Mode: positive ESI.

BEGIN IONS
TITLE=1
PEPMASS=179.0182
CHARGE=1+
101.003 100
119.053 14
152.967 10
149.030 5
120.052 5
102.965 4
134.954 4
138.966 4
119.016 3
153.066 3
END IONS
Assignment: The ion is C4H12NaO2S2+. Retention 6.6 min.
Peak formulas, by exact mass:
101.003: C2H6NaOS+ (loss of C2H6OS)
102.965: CH4NaS2+ (loss of C3H8O2)
134.954: CH4NaO2S2+ (loss of C3H8)

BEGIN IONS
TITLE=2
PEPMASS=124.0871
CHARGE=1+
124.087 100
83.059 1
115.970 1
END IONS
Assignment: The ion is C6H10N3+. Possibly formed in the source. Retention 13.4 min.
Peak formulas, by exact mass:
83.059: C4H7N2+ (loss of C2H3N)
124.087: C6H10N3+ precursor

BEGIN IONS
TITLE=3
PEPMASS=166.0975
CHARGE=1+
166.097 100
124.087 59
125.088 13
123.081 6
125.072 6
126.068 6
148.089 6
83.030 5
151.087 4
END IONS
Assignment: Likely formula C8H11N3O ([M+H]+, ion C8H12N3O+). Likely class: Organonitrogen compounds. Retention 14.1 min.
Peak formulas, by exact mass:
124.087: C6H10N3+ (loss of C2H2O)
125.072: C6H9N2O+ (loss of C2H3N)
166.097: C8H12N3O+ precursor
Possible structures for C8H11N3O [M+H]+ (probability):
N-(4,6-dimethylpyrimidin-2-yl)acetamide, CC(=O)Nc1nc(C)cc(C)n1, p=0.05
N-(2,5-dimethylpyrimidin-4-yl)acetamide, CC(=O)Nc1nc(C)ncc1C (in silico), p=0.05
not listed, p=0.90

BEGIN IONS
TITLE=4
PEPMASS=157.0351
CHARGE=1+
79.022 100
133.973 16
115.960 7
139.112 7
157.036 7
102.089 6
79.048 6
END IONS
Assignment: The ion is C4H13O2S2+. Retention 9.7 min.
Peak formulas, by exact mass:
79.022: C2H7OS+ (loss of C2H6OS)
157.036: C4H13O2S2+ precursor

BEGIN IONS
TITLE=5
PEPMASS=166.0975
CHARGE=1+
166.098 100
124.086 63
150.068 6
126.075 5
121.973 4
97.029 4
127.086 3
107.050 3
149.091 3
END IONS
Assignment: Likely formula C8H11N3O ([M+H]+, ion C8H12N3O+). Retention 12.8 min.
Peak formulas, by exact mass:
107.050: C7H7O+ (loss of CH5N3)
124.086: C6H10N3+ (loss of C2H2O)
127.086: C6H11N2O+ (loss of C2HN)
166.098: C8H12N3O+ precursor

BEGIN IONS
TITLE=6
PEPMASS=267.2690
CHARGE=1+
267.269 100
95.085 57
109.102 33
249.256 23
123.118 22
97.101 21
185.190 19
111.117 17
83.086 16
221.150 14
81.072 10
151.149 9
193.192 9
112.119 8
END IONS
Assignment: The ion is C18H35O+. Retention 7.1 min.
Peak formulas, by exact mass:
83.086: C6H11+ (loss of C12H24O)
95.085: C7H11+ (loss of C11H24O)
97.101: C7H13+ (loss of C11H22O)
109.102: C8H13+ (loss of C10H22O)
111.117: C8H15+ (loss of C10H20O)
185.190: C12H25O+ (loss of C6H10)
249.256: C18H33+ (loss of H2O)
267.269: C18H35O+ precursor

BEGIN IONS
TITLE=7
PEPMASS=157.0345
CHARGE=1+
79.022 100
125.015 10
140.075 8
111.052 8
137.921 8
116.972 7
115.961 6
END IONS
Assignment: The ion is C4H13O2S2+. Retention 10.0 min.
Peak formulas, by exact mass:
79.022: C2H7OS+ (loss of C2H6OS)

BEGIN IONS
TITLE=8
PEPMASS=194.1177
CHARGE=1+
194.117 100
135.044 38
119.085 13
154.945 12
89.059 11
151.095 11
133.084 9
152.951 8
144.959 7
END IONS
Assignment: The ion is C11H16NO2+. Retention 3.1 min.
Peak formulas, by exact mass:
119.085: C9H11+ (loss of C2H5NO2)
135.044: C8H7O2+ (loss of C3H9N)
194.117: C11H16NO2+ precursor

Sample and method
MS platform: maXis
Run type: blank
Study: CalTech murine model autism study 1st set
